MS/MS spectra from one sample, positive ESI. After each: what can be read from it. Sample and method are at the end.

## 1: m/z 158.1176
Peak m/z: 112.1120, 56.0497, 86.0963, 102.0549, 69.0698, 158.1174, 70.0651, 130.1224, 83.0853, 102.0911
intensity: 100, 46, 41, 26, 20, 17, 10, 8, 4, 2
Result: Ion C8H16NO2+, likely [M+H]+ of C8H15NO2; structure open. Estimated probability 0.87. Elutes at 7.3 min.
Peaks: 56.0497: C3H6N+ | 69.0698: C5H9+ loss of C3H7NO2 | 70.0651: C4H8N+ loss of C4H8O2 | 86.0963: C5H12N+ loss of C3H4O2 | 102.0549: C4H8NO2+ loss of C4H8 | 112.1120: C7H14N+ loss of CH2O2 | 130.1224: C7H16NO+ loss of CO | 158.1174: C8H16NO2+ precursor
Possible structures for C8H15NO2 [M+H]+ (probability): 2-(ethenylamino)-4-methylpentanoic acid, C=CNC(CC(C)C)C(=O)O (0.13) | 2-methyl-4-(2-methylpropyl)-1,3-oxazolidin-5-one, CC(C)CC1NC(C)OC1=O (0.04) | other (0.83)

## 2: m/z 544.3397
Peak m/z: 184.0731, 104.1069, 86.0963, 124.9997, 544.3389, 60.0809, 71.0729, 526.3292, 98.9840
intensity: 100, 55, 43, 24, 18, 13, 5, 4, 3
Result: LPC 20:4, C28H50NO7P, [M+H]+; lysophosphatidylcholine by its class-specific fragments. Elutes at 7.4 min.
Peaks: 60.0809: C3H10N+ | 86.0963: C5H12N+ | 104.1069: C5H14NO+ | 124.9997: C2H6O4P+ | 184.0731: C5H15NO4P+ | 544.3389: C28H51NO7P+ precursor

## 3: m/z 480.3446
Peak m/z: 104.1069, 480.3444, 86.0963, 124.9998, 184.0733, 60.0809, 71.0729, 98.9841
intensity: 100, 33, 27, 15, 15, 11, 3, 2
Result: Composition C24H51NO6P+; not identified further. Estimated probability 1.00. Elutes at 7.4 min.
Peaks: 60.0809: C3H10N+ | 86.0963: C5H12N+ | 104.1069: C5H14NO+ | 124.9998: C2H6O4P+ | 184.0733: C5H15NO4P+ | 480.3444: C24H51NO6P+ precursor

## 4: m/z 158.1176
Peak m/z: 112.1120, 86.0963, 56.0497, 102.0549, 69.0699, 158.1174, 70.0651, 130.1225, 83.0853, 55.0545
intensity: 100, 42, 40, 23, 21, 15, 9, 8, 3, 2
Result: Ion C8H16NO2+, likely [M+H]+ of C8H15NO2; structure open. Estimated probability 0.87. Elutes at 7.4 min.
Peaks: 56.0497: C3H6N+ | 69.0699: C5H9+ loss of C3H7NO2 | 70.0651: C4H8N+ loss of C4H8O2 | 86.0963: C5H12N+ loss of C3H4O2 | 102.0549: C4H8NO2+ loss of C4H8 | 112.1120: C7H14N+ loss of CH2O2 | 130.1225: C7H16NO+ loss of CO | 158.1174: C8H16NO2+ precursor
Possible structures for C8H15NO2 [M+H]+ (probability): 2-(ethenylamino)-4-methylpentanoic acid, C=CNC(CC(C)C)C(=O)O (0.13) | 2-methyl-4-(2-methylpropyl)-1,3-oxazolidin-5-one, CC(C)CC1NC(C)OC1=O (0.04) | other (0.83)

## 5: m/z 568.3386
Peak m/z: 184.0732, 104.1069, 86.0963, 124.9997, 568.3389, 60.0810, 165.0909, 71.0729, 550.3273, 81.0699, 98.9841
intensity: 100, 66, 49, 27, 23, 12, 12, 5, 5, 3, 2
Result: Fragments are those of a lysophosphatidylcholine. Mass fits LPC 22:6, C30H50NO7P, as [M+H]+. Elutes at 7.4 min.
Peaks: 60.0810: C3H10N+ | 86.0963: C5H12N+ | 104.1069: C5H14NO+ | 124.9997: C2H6O4P+ | 165.0909: C10H13O2+ | 184.0732: C5H15NO4P+ | 550.3273: C30H49NO6P+ loss of H2O | 568.3389: C30H51NO7P+ precursor

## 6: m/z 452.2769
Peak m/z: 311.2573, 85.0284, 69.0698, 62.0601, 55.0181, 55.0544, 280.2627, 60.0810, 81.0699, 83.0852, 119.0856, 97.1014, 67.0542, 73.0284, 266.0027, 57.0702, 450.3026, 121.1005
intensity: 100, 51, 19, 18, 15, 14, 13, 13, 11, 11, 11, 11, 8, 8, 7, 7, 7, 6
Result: LPE 16:1, C21H42NO7P, [M+H]+; lysophosphatidylethanolamine by its class-specific fragments. Elutes at 7.4 min.
Peaks: 55.0181: C3H3O+ | 55.0544: C4H7+ | 57.0702: C4H9+ | 62.0601: C2H8NO+ | 67.0542: C5H7+ | 69.0698: C5H9+ | 73.0284: C3H5O2+ | 81.0699: C6H9+ | 83.0852: C6H11+ | 85.0284: C4H5O2+ | 97.1014: C7H13+ | 119.0856: C9H11+ | 121.1005: C9H13+ | 280.2627: C18H34NO+ | 311.2573: C19H35O3+

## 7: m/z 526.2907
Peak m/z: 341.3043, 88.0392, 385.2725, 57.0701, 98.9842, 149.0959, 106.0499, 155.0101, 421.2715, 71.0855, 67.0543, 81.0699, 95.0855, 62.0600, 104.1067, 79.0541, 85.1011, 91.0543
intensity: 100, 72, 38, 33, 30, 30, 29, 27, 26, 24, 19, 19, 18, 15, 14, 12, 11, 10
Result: Fragments are those of a lysophosphatidylethanolamine. Mass fits LPE 22:6, C27H44NO7P, as [M+H]+. Elutes at 7.4 min.
Peaks: 57.0701: C4H9+ | 62.0600: C2H8NO+ | 67.0543: C5H7+ | 71.0855: C5H11+ | 79.0541: C6H7+ | 81.0699: C6H9+ | 85.1011: C6H13+ | 88.0392: C3H6NO2+ | 91.0543: C7H7+ | 95.0855: C7H11+ | 98.9842: H4O4P+ | 106.0499: C3H8NO3+ | 149.0959: C10H13O+ | 155.0101: C3H8O5P+ | 341.3043: C21H41O3+ | 385.2725: C25H37O3+ | 421.2715: C21H42O6P+

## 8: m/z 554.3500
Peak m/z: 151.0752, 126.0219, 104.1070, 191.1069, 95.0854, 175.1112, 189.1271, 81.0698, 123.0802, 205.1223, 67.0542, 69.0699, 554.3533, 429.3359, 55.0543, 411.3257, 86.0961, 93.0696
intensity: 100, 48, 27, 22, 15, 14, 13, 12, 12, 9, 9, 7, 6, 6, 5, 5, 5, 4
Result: Ion C30H52NO6S+, likely [M+H]+ of C30H51NO6S; structure open. Class: Prenol lipids. Estimated probability 0.95. Elutes at 7.3 min.
Peaks: 55.0543: C4H7+ | 67.0542: C5H7+ | 69.0699: C5H9+ | 81.0698: C6H9+ | 86.0961: C5H12N+ | 93.0696: C7H9+ | 95.0854: C7H11+ | 104.1070: C5H14NO+ | 123.0802: C8H11O+ | 126.0219: C2H8NO3S+ | 151.0752: C9H11O2+ | 175.1112: C12H15O+ | 189.1271: C13H17O+ | 191.1069: C12H15O2+ | 205.1223: C13H17O2+ | 411.3257: C28H43O2+ | 429.3359: C28H45O3+ | 554.3533: C30H52NO6S+ precursor
Possible structures for C30H51NO6S [M+H]+ (probability): Cc1c(O)cc2c(c1C)OC(C)(CCCC(C)CCCC(C)CCCC(C)C(=O)NCCS(=O)(=O)O)CC2 (in silico) (0.20) | other (0.80)

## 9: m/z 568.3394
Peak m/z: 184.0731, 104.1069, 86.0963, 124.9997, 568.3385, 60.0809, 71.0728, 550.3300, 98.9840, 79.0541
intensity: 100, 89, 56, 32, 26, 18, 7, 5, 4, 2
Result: Fragments are those of a lysophosphatidylcholine. Mass fits LPC 22:6, C30H50NO7P, as [M+H]+. Elutes at 7.3 min.
Peaks: 60.0809: C3H10N+ | 86.0963: C5H12N+ | 104.1069: C5H14NO+ | 124.9997: C2H6O4P+ | 184.0731: C5H15NO4P+ | 550.3300: C30H49NO6P+ loss of H2O | 568.3385: C30H51NO7P+ precursor

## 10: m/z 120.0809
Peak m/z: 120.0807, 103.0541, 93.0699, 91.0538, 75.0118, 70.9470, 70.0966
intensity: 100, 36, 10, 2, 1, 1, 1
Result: Composition C8H10N+; not identified further. Estimated probability 1.00. Elutes at 7.3 min.
Peaks: 91.0538: C7H7+ loss of CH3N | 93.0699: C7H9+ loss of HCN | 103.0541: C8H7+ loss of NH3 | 120.0807: C8H10N+ precursor

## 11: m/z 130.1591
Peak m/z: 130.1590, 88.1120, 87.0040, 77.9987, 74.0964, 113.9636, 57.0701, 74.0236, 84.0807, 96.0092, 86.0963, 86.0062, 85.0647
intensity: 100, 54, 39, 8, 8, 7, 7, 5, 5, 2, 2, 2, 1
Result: Composition C8H20N+; not identified further. Estimated probability 1.00. Elutes at 7.4 min.
Peaks: 57.0701: C4H9+ loss of C4H11N | 74.0964: C4H12N+ loss of C4H8 | 88.1120: C5H14N+ loss of C3H6 | 130.1590: C8H20N+ precursor

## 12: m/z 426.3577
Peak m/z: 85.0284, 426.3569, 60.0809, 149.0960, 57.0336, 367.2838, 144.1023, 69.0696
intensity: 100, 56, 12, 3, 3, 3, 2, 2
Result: Composition C25H48NO4+; not identified further. Estimated probability 1.00. Elutes at 7.3 min.
Peaks: 60.0809: C3H10N+ | 85.0284: C4H5O2+ | 426.3569: C25H48NO4+ precursor

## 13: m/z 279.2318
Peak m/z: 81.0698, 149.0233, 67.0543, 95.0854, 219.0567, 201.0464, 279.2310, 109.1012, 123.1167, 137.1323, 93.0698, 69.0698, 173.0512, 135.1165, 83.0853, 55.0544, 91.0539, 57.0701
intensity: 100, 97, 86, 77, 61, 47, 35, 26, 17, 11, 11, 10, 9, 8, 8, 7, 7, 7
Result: Composition C18H31O2+; not identified further. Class: Fatty Acyls. Estimated probability 0.99. Elutes at 7.4 min.
Peaks: 55.0544: C4H7+ | 57.0701: C4H9+ | 67.0543: C5H7+ | 69.0698: C5H9+ | 81.0698: C6H9+ | 83.0853: C6H11+ | 91.0539: C7H7+ | 93.0698: C7H9+ | 95.0854: C7H11+ | 109.1012: C8H13+ | 123.1167: C9H15+ | 135.1165: C10H15+ | 137.1323: C10H17+ | 279.2310: C18H31O2+ precursor

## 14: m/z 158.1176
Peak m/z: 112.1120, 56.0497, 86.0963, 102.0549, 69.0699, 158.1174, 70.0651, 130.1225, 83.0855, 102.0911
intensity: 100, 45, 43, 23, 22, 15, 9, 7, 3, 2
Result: Ion C8H16NO2+, likely [M+H]+ of C8H15NO2; structure open. Estimated probability 0.87. Elutes at 7.4 min.
Peaks: 56.0497: C3H6N+ | 69.0699: C5H9+ loss of C3H7NO2 | 70.0651: C4H8N+ loss of C4H8O2 | 86.0963: C5H12N+ loss of C3H4O2 | 102.0549: C4H8NO2+ loss of C4H8 | 112.1120: C7H14N+ loss of CH2O2 | 130.1225: C7H16NO+ loss of CO | 158.1174: C8H16NO2+ precursor
Possible structures for C8H15NO2 [M+H]+ (probability): 2-(ethenylamino)-4-methylpentanoic acid, C=CNC(CC(C)C)C(=O)O (0.13) | 2-methyl-4-(2-methylpropyl)-1,3-oxazolidin-5-one, CC(C)CC1NC(C)OC1=O (0.04) | other (0.83)

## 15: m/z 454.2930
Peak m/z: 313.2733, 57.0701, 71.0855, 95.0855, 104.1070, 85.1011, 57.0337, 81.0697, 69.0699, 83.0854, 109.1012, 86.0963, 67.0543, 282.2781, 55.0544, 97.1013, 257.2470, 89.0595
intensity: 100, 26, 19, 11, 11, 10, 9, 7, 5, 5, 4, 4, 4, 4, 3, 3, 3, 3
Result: lysophosphatidylethanolamine; LPE 16:0; C21H44NO7P; [M+H]+. The spectrum gives chain length, not branching or attachment site. Elutes at 7.4 min.
Peaks: 57.0337: C3H5O+ | 57.0701: C4H9+ | 69.0699: C5H9+ | 71.0855: C5H11+ | 81.0697: C6H9+ | 83.0854: C6H11+ | 85.1011: C6H13+ | 95.0855: C7H11+ | 109.1012: C8H13+ | 313.2733: C19H37O3+

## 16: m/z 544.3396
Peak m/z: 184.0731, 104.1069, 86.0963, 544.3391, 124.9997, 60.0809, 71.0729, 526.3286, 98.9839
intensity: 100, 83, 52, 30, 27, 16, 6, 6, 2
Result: Lipid: LPC 20:4 (C28H50NO7P, [M+H]+). Elutes at 7.4 min.
Peaks: 60.0809: C3H10N+ | 86.0963: C5H12N+ | 104.1069: C5H14NO+ | 124.9997: C2H6O4P+ | 184.0731: C5H15NO4P+ | 526.3286: C28H49NO6P+ loss of H2O | 544.3391: C28H51NO7P+ precursor

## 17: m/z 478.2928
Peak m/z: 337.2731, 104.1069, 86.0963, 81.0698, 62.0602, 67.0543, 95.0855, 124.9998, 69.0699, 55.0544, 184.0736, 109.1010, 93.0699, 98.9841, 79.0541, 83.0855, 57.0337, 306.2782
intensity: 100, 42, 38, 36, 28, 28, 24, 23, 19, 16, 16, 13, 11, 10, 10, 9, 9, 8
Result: Composition C23H45NO7P+; not identified further. Estimated probability 1.00. Elutes at 7.4 min.
Peaks: 55.0544: C4H7+ | 57.0337: C3H5O+ | 62.0602: C2H8NO+ | 67.0543: C5H7+ | 69.0699: C5H9+ | 79.0541: C6H7+ | 81.0698: C6H9+ | 83.0855: C6H11+ | 86.0963: C5H12N+ | 93.0699: C7H9+ | 95.0855: C7H11+ | 98.9841: H4O4P+ | 104.1069: C5H14NO+ | 109.1010: C8H13+ | 124.9998: C2H6O4P+ | 184.0736: C5H15NO4P+ | 306.2782: C20H36NO+ | 337.2731: C21H37O3+

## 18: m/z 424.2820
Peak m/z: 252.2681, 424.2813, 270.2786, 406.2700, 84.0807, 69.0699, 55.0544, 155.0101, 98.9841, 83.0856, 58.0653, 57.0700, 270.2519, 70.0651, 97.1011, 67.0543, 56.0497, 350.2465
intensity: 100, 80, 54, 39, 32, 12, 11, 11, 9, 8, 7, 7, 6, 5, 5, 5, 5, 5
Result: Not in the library, but it fragments like LPE O-16:1 offset by -14.0157 = -CH2. That gives C20H42NO6P ([M+H]+). Likely change: one CH2 fewer (demethylated form or lower homolog). Treat the relationship as a lead only. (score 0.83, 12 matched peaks). Elutes at 7.4 min.
Peaks: 67.0543: C5H7+ | 69.0699: C5H9+ | 70.0651: C4H8N+ | 83.0856: C6H11+ | 84.0807: C5H10N+ | 97.1011: C7H13+ | 98.9841: H4O4P+ | 155.0101: C3H8O5P+ | 252.2681: C17H34N+ | 270.2786: C17H36NO+ | 350.2465: C17H37NO4P+ loss of C3H6O2 | 406.2700: C20H41NO5P+ loss of H2O | 424.2813: C20H43NO6P+ precursor

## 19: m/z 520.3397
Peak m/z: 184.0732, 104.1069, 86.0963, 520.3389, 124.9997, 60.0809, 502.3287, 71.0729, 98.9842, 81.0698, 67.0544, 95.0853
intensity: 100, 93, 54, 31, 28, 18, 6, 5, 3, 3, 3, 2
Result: Lipid: LPC 18:2 (C26H50NO7P, [M+H]+). Elutes at 7.4 min.
Peaks: 60.0809: C3H10N+ | 86.0963: C5H12N+ | 104.1069: C5H14NO+ | 124.9997: C2H6O4P+ | 184.0732: C5H15NO4P+ | 502.3287: C26H49NO6P+ loss of H2O | 520.3389: C26H51NO7P+ precursor

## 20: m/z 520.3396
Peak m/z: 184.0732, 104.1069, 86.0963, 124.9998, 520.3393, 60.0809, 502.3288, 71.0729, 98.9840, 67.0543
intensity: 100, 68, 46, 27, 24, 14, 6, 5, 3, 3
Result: LPC 18:2, C26H50NO7P, [M+H]+; lysophosphatidylcholine by its class-specific fragments. Elutes at 7.4 min.
Peaks: 60.0809: C3H10N+ | 86.0963: C5H12N+ | 104.1069: C5H14NO+ | 124.9998: C2H6O4P+ | 184.0732: C5H15NO4P+ | 502.3288: C26H49NO6P+ loss of H2O | 520.3393: C26H51NO7P+ precursor

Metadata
Source: Mus musculus
Acquired on: Q Exactive
Study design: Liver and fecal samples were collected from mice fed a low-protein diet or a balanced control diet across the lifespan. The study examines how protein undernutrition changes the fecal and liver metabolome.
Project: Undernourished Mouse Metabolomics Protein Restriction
